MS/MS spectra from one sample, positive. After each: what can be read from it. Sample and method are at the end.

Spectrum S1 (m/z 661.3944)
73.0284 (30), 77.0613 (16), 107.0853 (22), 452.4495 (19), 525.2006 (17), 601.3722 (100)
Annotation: The ion is C37H57O10+. Another ion of the same compound would help confirm this. (p = 0.91).
Peaks:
- 601.3722 = C35H53O8+ loss of C2H4O2
- 107.0853 = C8H11+
- 73.0284 = C3H5O2+

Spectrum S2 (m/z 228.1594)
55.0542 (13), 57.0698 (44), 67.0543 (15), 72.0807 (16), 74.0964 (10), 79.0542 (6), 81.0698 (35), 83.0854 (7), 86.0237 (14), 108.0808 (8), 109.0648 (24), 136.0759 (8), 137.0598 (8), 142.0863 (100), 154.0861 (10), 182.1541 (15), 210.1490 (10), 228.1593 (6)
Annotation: Likely formula C12H21NO3 ([M+H]+, ion C12H22NO3+). (p = 0.73).
Peaks:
- 228.1593 = C12H22NO3+ (precursor)
- 210.1490 = C12H20NO2+ loss of H2O
- 182.1541 = C11H20NO+ loss of CH2O2
- 154.0861 = C8H12NO2+ loss of C4H10O
- 142.0863 = C7H12NO2+ loss of C5H10O
- 109.0648 = C7H9O+ loss of C5H13NO2
- 108.0808 = C7H10N+ loss of C5H12O3
- 86.0237 = C3H4NO2+ loss of C9H18O
- 83.0854 = C6H11+ loss of C6H11NO3
- 81.0698 = C6H9+ loss of C6H13NO3
- 79.0542 = C6H7+ loss of C6H15NO3
- 74.0964 = C4H12N+ loss of C8H10O3
- 72.0807 = C4H10N+ loss of C8H12O3
- 67.0543 = C5H7+ loss of C7H15NO3
- 57.0698 = C4H9+ loss of C8H13NO3
- 55.0542 = C4H7+ loss of C8H15NO3

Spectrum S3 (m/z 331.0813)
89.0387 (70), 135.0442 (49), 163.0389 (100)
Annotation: The ion is C17H15O7+. (p = 1.00).
Peaks:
- 163.0389 = C9H7O3+ loss of C8H8O4
- 135.0442 = C8H7O2+ loss of C9H8O5
- 89.0387 = C7H5+

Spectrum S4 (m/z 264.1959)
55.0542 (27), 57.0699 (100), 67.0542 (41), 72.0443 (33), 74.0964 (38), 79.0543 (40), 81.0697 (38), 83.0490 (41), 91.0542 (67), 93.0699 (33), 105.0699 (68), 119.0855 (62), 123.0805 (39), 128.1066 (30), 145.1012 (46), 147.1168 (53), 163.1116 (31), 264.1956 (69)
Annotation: The ion is C16H26NO2+. (p = 1.00).
Peaks:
- 264.1956 = C16H26NO2+ (precursor)
- 163.1116 = C11H15O+ loss of C5H11NO
- 147.1168 = C11H15+ loss of C5H11NO2
- 145.1012 = C11H13+ loss of C5H13NO2
- 128.1066 = C7H14NO+ loss of C9H12O
- 123.0805 = C8H11O+ loss of C8H15NO
- 119.0855 = C9H11+ loss of C7H15NO2
- 105.0699 = C8H9+ loss of C8H17NO2
- 93.0699 = C7H9+ loss of C9H17NO2
- 91.0542 = C7H7+ loss of C9H19NO2
- 83.0490 = C5H7O+ loss of C11H19NO
- 81.0697 = C6H9+ loss of C10H17NO2
- 79.0543 = C6H7+ loss of C10H19NO2
- 74.0964 = C4H12N+ loss of C12H14O2
- 72.0443 = C3H6NO+ loss of C13H20O
- 67.0542 = C5H7+ loss of C11H19NO2
- 57.0699 = C4H9+
- 55.0542 = C4H7+

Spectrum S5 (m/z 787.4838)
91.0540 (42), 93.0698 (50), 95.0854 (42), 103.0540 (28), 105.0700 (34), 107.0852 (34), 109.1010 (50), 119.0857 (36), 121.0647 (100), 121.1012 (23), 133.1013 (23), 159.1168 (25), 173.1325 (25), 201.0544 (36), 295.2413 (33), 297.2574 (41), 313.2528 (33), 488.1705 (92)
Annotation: Likely formula C41H70O14 ([M+H]+, ion C41H71O14+). (p = 0.96).
Peaks:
- 313.2528 = C22H33O+
- 297.2574 = C22H33+
- 295.2413 = C22H31+
- 201.0544 = C12H9O3+
- 173.1325 = C13H17+
- 159.1168 = C12H15+
- 133.1013 = C10H13+
- 121.1012 = C9H13+
- 121.0647 = C8H9O+
- 119.0857 = C9H11+
- 109.1010 = C8H13+
- 107.0852 = C8H11+
- 105.0700 = C8H9+
- 103.0540 = C8H7+
- 95.0854 = C7H11+
- 93.0698 = C7H9+
- 91.0540 = C7H7+

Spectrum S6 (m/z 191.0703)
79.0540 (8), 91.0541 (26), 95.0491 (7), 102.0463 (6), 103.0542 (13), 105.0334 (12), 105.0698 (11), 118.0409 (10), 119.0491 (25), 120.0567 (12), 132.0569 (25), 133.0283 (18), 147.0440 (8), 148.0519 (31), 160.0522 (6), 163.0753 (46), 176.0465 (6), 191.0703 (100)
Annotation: The ion is C11H11O3+. Class: Cinnamic acids and derivatives. (p = 1.00).
Peaks:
- 191.0703 = C11H11O3+ (precursor)
- 176.0465 = C10H8O3+•
- 163.0753 = C10H11O2+ loss of CO
- 160.0522 = C10H8O2+•
- 148.0519 = C9H8O2+•
- 147.0440 = C9H7O2+ loss of C2H4O
- 133.0283 = C8H5O2+ loss of C3H6O
- 132.0569 = C9H8O+•
- 120.0567 = C8H8O+•
- 119.0491 = C8H7O+ loss of C3H4O2
- 118.0409 = C8H6O+•
- 105.0698 = C8H9+ loss of C3H2O3
- 105.0334 = C7H5O+ loss of C4H6O2
- 103.0542 = C8H7+ loss of C3H4O3
- 102.0463 = C8H6+•
- 95.0491 = C6H7O+ loss of C5H4O2
- 91.0541 = C7H7+ loss of C4H4O3
- 79.0540 = C6H7+ loss of C5H4O3

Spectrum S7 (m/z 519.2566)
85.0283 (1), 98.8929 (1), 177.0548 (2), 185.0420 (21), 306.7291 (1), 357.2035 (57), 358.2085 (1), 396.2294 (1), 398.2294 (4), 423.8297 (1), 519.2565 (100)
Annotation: Likely formula C26H40O9 ([M+Na]+, ion C26H40NaO9+). (p = 0.98).
Peaks:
- 519.2565 = C26H40NaO9+ (precursor)
- 357.2035 = C20H30NaO4+ loss of C6H10O5
- 185.0420 = C6H10NaO5+

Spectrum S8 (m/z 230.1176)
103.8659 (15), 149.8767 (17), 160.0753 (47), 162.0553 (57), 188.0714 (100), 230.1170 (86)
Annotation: The ion is C14H16NO2+. Class: Indoles and derivatives. (p = 1.00).
Peaks:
- 230.1170 = C14H16NO2+ (precursor)
- 188.0714 = C11H10NO2+ loss of C3H6
- 162.0553 = C9H8NO2+ loss of C5H8
- 160.0753 = C10H10NO+ loss of C4H6O

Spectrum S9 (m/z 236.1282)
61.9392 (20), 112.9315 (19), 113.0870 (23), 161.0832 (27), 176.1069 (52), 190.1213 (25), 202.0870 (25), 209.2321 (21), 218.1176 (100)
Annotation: The ion is C13H18NO3+. (p = 0.99).
Peaks:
- 218.1176 = C13H16NO2+ loss of H2O
- 202.0870 = C12H12NO2+ loss of CH6O
- 176.1069 = C11H14NO+ loss of C2H4O2
- 161.0832 = C10H11NO+•
Possible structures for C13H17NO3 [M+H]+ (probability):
- 3-(2-morpholin-4-ylphenyl)propanoic acid, O=C(O)CCc1ccccc1N1CCOCC1 (0.11)
- O=C1C=C2CC(O)C3CC2(O1)C1CCCCN31 (0.03)
- not listed (0.86)

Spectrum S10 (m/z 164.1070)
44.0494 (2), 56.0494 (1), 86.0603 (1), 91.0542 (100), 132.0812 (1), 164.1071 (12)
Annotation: The ion is C10H14NO+. Class: Benzene and substituted derivatives. (p = 0.99).
Peaks:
- 164.1071 = C10H14NO+ (precursor)
- 91.0542 = C7H7+ loss of C3H7NO

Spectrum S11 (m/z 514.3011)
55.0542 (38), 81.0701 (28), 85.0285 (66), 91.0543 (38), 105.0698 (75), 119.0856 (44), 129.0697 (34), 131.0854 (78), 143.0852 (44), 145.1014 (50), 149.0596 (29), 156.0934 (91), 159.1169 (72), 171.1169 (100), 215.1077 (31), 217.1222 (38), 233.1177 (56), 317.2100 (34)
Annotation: Likely formula C26H40O9 ([M+NH4]+, ion C26H44NO9+). (p = 0.95).
Peaks:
- 233.1177 = C14H17O3+
- 217.1222 = C14H17O2+
- 171.1169 = C13H15+
- 159.1169 = C12H15+
- 156.0934 = C12H12+•
- 149.0596 = C9H9O2+
- 145.1014 = C11H13+
- 143.0852 = C11H11+
- 131.0854 = C10H11+
- 129.0697 = C10H9+
- 119.0856 = C9H11+
- 105.0698 = C8H9+
- 91.0543 = C7H7+
- 85.0285 = C4H5O2+
- 81.0701 = C6H9+
- 55.0542 = C4H7+

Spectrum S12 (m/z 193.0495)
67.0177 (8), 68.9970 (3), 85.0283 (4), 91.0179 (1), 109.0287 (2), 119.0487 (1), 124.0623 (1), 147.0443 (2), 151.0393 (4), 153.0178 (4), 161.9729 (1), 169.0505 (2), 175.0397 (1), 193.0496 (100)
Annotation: [M+H]+ of C10H8O4. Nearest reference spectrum Noreugenin, Cc1cc(=O)c2c(O)cc(O)cc2o1; the fit is partial, so an isomer is as likely. Class: Benzopyrans.
Peaks:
- 193.0496 = C10H9O4+ (precursor)
- 175.0397 = C10H7O3+ loss of H2O
- 153.0178 = C7H5O4+ loss of C3H4
- 151.0393 = C8H7O3+ loss of C2H2O
- 147.0443 = C9H7O2+ loss of CH2O2
- 119.0487 = C8H7O+ loss of C2H2O3
- 109.0287 = C6H5O2+ loss of C4H4O2
- 85.0283 = C4H5O2+ loss of C6H4O2
- 68.9970 = C3HO2+ loss of C7H8O2
- 67.0177 = C4H3O+ loss of C6H6O3
